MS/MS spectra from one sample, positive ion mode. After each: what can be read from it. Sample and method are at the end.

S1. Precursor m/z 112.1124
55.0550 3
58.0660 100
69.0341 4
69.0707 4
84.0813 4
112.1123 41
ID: Composition C7H14N+; not identified further. Possibly formed in the source. (p = 0.96). Retention 6.0 min.

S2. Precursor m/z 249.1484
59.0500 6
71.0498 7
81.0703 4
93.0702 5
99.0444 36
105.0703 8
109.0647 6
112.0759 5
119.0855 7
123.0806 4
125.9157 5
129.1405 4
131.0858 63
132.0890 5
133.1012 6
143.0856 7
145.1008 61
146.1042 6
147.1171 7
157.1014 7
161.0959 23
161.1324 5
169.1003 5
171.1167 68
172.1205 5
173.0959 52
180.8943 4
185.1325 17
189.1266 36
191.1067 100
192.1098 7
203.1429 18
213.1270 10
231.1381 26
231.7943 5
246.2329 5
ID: Composition C15H21O3+; not identified further. This ion alone may not settle the call. (p = 0.98). Retention 6.5 min.

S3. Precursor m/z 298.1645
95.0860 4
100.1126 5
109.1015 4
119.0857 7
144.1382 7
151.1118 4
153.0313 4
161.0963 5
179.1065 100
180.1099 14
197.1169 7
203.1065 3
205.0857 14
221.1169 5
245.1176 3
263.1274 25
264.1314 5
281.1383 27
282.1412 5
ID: Composition C15H24NO5+; not identified further. (p = 1.00). Retention 6.5 min.

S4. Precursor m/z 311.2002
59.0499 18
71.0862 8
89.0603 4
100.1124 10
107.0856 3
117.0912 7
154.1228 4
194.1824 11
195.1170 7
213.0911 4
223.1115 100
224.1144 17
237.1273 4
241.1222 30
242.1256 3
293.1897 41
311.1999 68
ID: [M+H]+ of C21H26O2: Cannabinol, CCCCCc1cc(O)c2c(c1)OC(C)(C)c1ccc(C)cc1-2, or an isomer much like it. Class: Benzopyrans. (p = 0.96). Retention 6.0 min.
Possible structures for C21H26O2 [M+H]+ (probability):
Cannabinol, CCCCCc1cc(O)c2c(c1)OC(C)(C)c1ccc(C)cc1-2, p=36%
Cannabinodiol, C=C(C)c1ccc(C)cc1-c1c(O)cc(CCCCC)cc1O, p=5%
6,6,10-trimethyl-3-pentylbenzo[c]chromen-1-ol, CCCCCc1cc(O)c2c(c1)OC(C)(C)c1cccc(C)c1-2, p=4%
not listed, p=55%

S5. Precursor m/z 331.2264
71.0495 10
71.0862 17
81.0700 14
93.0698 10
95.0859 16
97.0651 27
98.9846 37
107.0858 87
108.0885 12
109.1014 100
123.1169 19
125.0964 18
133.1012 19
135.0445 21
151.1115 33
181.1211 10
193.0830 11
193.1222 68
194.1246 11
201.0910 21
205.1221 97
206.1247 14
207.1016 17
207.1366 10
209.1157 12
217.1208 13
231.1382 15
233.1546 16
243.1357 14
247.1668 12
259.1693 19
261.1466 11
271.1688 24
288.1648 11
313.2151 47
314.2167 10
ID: Composition C21H31O3+; not identified further. (p = 1.00). Retention 5.8 min.

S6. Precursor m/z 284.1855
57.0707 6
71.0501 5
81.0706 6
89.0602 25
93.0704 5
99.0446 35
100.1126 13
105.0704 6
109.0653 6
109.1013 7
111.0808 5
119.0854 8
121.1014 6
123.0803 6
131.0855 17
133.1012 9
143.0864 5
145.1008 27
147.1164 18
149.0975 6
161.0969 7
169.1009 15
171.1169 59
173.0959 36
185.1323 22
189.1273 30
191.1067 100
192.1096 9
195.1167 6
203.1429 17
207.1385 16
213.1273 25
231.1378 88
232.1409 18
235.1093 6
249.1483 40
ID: Likely formula C15H22O4 ([M+NH4]+, ion C15H26NO4+). (p = 0.98). Retention 6.5 min.

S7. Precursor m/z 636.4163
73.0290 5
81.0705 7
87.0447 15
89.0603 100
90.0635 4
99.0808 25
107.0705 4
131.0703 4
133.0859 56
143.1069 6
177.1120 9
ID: Likely formula C28H58O14 ([M+NH4]+, ion C28H62NO14+). (p = 0.97). Retention 5.8 min.

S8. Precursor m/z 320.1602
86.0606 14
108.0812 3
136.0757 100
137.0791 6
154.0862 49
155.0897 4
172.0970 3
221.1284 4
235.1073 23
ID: Best formula C16H21N3O4 as [M+H]+; not identified further. Retention 6.5 min.

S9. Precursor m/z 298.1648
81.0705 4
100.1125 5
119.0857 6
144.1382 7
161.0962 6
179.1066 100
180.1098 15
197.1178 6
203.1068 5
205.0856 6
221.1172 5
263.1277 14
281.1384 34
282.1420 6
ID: Composition C15H24NO5+; not identified further. (p = 1.00). Retention 6.9 min.

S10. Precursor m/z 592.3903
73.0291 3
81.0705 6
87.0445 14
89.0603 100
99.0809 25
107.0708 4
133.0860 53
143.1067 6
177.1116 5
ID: Likely formula C26H54O13 ([M+NH4]+, ion C26H58NO13+). Class: Organooxygen compounds. (p = 0.97). Retention 5.6 min.

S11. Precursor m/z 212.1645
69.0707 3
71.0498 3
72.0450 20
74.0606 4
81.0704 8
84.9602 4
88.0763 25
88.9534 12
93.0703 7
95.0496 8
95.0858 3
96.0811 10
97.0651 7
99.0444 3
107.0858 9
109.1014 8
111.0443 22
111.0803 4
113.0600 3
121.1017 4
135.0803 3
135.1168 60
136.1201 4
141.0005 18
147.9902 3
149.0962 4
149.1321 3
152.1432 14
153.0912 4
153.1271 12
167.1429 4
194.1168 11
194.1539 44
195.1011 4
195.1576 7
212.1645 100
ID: Composition C12H22NO2+; not identified further. (p = 1.00). Retention 5.1 min.

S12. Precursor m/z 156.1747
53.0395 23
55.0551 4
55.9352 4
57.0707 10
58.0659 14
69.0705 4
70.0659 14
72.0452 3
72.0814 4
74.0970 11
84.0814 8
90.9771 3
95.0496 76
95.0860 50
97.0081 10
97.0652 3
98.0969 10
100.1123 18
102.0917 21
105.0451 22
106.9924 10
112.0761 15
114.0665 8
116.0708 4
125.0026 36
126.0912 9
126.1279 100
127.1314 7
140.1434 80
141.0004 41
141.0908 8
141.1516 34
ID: Composition C10H22N+; not identified further. (p = 0.98). Retention 7.1 min.

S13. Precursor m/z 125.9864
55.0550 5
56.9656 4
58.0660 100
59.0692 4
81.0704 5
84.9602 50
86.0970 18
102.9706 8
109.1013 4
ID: Not annotated. Retention 6.4 min.

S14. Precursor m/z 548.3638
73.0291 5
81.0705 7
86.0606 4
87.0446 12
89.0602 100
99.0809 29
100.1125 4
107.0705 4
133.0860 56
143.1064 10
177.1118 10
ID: Likely formula C24H50O12 ([M+NH4]+, ion C24H54NO12+). (p = 0.97). Retention 5.3 min.

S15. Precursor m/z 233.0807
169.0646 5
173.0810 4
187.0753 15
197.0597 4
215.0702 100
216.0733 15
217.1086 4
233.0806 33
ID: Likely formula C13H12O4 ([M+H]+, ion C13H13O4+). (p = 0.97). Retention 6.2 min.

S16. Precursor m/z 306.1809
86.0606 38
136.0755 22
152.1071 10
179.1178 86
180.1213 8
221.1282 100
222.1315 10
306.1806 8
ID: Likely formula C16H23N3O3 ([M+H]+, ion C16H24N3O3+). (p = 0.90). Retention 5.4 min.
Possible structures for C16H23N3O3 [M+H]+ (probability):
O=C(CC1COCCN1)Oc1cccc(N2CCNCC2)c1 (in silico), p=11%
O=C(CC1COCCN1)N1CCN(c2ccccc2O)CC1, p=8%
not listed, p=81%

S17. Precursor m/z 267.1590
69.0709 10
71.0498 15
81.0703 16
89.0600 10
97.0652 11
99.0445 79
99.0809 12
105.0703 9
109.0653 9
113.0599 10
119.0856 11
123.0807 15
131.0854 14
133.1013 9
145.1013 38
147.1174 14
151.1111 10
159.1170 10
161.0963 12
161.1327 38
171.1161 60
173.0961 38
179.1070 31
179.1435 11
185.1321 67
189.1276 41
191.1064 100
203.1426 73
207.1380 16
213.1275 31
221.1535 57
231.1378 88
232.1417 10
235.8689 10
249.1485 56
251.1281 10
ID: Composition C15H23O4+; not identified further. This ion alone may not settle the call. (p = 0.93). Retention 6.9 min.

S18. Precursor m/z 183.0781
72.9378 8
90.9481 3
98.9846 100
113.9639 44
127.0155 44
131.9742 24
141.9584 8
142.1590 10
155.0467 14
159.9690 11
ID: Best structure, with high confidence: Triethyl phosphate, CCOP(=O)(OCC)OCC (C6H15O4P, [M+H]+). (p = 0.97). Retention 5.9 min.
Possible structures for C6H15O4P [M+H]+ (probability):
Triethyl phosphate, CCOP(=O)(OCC)OCC, p=97%
not listed, p=3%

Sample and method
Organism listed for the study: Water
Method: in-house method, reversed-phase LC-HRMS
Material: drinking water passive sampler extract
Repository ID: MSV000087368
